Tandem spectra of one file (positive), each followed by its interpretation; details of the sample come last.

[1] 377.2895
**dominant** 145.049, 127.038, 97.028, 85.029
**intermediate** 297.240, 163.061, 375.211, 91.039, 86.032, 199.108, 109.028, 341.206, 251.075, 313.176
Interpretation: C20H41O6+; most likely C20H40O6 as [M+H]+. No structure assigned. Estimated probability 0.93. RT = 6.1 min.
Chance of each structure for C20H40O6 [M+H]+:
- 2-(hydroxymethyl)-6-tetradecoxyoxane-3,4,5-triol, CCCCCCCCCCCCCCOC1OC(CO)C(O)C(O)C1O: 0.50
- 2-[(1R)-1,2-dihydroxyethyl]-5-tetradecoxyoxolane-3,4-diol, CCCCCCCCCCCCCCOC1OC(C(O)CO)C(O)C1O: 0.04
- none of these: 0.46
Annotated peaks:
- 85.029: C4H5O2+
- 91.039: C3H7O3+
- 97.028: C5H5O2+
- 109.028: C6H5O2+
- 127.038: C6H7O3+
- 145.049: C6H9O4+
- 163.061: C6H11O5+
- 297.240: C18H33O3+

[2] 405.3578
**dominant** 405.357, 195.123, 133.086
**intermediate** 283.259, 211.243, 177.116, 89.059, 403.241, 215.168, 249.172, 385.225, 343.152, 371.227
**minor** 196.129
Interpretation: C23H49O5+; most likely C23H48O5 as [M+H]+. No structure assigned. Estimated probability 0.94. RT = 7.9 min.
Chance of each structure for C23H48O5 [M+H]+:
- 2-[2-[2-(2-pentadecoxyethoxy)ethoxy]ethoxy]ethanol, CCCCCCCCCCCCCCCOCCOCCOCCOCCO: 0.30
- 1-[2-[2-[2-(2-pentoxyethoxy)ethoxy]ethoxy]ethoxy]decane, CCCCCCCCCCOCCOCCOCCOCCOCCCCC: 0.07
- 1-[2-[2-[2-(2-heptoxyethoxy)ethoxy]ethoxy]ethoxy]octane, CCCCCCCCOCCOCCOCCOCCOCCCCCCC: 0.06
- 2-[2-[2-(4-tridecoxybutoxy)ethoxy]ethoxy]ethanol, CCCCCCCCCCCCCOCCCCOCCOCCOCCO: 0.04
- none of these: 0.53
Annotated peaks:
- 195.123: C8H19O5+
- 211.243: C15H31+
- 405.357: precursor

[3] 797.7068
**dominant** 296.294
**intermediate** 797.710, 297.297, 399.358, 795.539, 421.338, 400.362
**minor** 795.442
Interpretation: The ion is C46H93N4O6+. Estimated probability 0.93. RT = 6.1 min.
Chance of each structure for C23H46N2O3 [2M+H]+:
- pendecamaine, CCCCCCCCCCCCCCCC(=O)NCCC[N+](C)(C)CC(=O)[O-]: 0.30
- none of these: 0.70
Annotated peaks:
- 296.294: C19H38NO+
- 399.358: C23H47N2O3+
- 421.338: C20H45N4O5+
- 797.710: precursor

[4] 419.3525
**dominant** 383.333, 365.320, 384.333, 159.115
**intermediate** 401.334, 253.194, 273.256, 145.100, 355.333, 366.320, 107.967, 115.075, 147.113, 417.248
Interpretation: The ion is C27H47O3+. Likely class: Steroids and steroid derivatives. Estimated probability 0.97. RT = 8.6 min.
Chance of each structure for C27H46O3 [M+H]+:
- CC(C)=CCCC(C)C1CCC2C3C(O)CC4CC(O)CCC4(C)C3CC(O)C12C: 0.14
- 4beta,7alpha-dihydroxycholesterol, CC(C)CCCC(C)C1CCC2C3C(O)C=C4C(O)C(O)CCC4(C)C3CCC12C: 0.10
- 7alpha,25-dihydroxycholesterol, CC(CCCC(C)(C)O)C1CCC2C3C(O)C=C4CC(O)CCC4(C)C3CCC12C: 0.08
- 7alpha,12alpha-dihydroxy-5beta-cholestan-3-one, CC(C)CCCC(C)C1CCC2C3C(O)CC4CC(=O)CCC4(C)C3CC(O)C12C: 0.08
- cholestan-6-oxo-3,5-diol (LMST01010126), CC(C)CCCC(C)C1CCC2C3CC(=O)C4(O)CC(O)CCC4(C)C3CCC12C: 0.03
- none of these: 0.57
Annotated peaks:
- 115.075: C6H11O2+
- 145.100: C11H13+
- 273.256: C20H33+
- 355.333: C26H43+
- 365.320: C27H41+
- 383.333: C27H43O+

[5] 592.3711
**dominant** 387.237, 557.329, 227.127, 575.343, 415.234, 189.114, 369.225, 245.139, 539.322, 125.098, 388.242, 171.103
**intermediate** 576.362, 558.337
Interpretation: The ion is C29H54NO11+. Estimated probability 0.96. RT = 5.4 min.
Annotated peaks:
- 171.103: C12H13N+•
- 189.114: C12H15NO+•
- 227.127: C12H19O4+
- 245.139: C12H21O5+
- 369.225: C20H33O6+
- 387.237: C20H35O7+
- 415.234: C21H35O8+
- 539.322: C29H47O9+
- 557.329: C29H49O10+
- 558.337: C29H50O10+•
- 575.343: C29H51O11+

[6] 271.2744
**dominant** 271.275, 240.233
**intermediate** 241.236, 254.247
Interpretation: C16H35N2O+; most likely C16H34N2O as [M+H]+. No structure assigned. Estimated probability 1.00. RT = 4.8 min.
Chance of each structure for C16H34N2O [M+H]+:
- N-[3-(methylamino)propyl]dodecanamide, CCCCCCCCCCCC(=O)NCCCNC: 0.30
- N-(3-aminopropyl)-N-methyldodecanamide, CCCCCCCCCCCC(=O)N(C)CCCN: 0.07
- none of these: 0.63
Annotated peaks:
- 240.233: C15H30NO+
- 254.247: C16H32NO+
- 271.275: precursor

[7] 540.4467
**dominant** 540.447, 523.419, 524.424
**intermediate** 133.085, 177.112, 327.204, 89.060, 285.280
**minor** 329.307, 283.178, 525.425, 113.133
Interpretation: C28H62NO8+; most likely C28H58O8 as [M+NH4]+. No structure assigned. Likely class: Organooxygen compounds. Estimated probability 0.90. RT = 7.6 min.
Chance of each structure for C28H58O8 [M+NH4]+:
- CCCCCCCCCCCCCCOCCOCCOCCOCCOCCOCCOCCO: 0.46
- none of these: 0.54
Annotated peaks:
- 285.280: C18H37O2+
- 523.419: C28H59O8+
- 540.447: precursor

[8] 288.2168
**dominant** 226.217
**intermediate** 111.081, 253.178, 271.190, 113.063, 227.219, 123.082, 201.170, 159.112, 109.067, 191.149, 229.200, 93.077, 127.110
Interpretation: The ion is C15H30NO4+. Estimated probability 0.99. RT = 4.7 min.
Annotated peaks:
- 111.081: C7H11O+
- 226.217: C14H28NO+
- 271.190: C15H27O4+

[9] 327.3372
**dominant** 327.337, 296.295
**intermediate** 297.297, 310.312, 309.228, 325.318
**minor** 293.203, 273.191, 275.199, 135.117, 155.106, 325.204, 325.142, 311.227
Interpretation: C20H43N2O+; most likely C20H42N2O as [M+H]+. No structure assigned. Estimated probability 0.94. RT = 6.0 min.
Annotated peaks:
- 296.295: C19H38NO+
- 310.312: C20H40NO+
- 327.337: precursor

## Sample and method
Species named by the depositors: Homo sapiens
MS platform: maXis
Preparation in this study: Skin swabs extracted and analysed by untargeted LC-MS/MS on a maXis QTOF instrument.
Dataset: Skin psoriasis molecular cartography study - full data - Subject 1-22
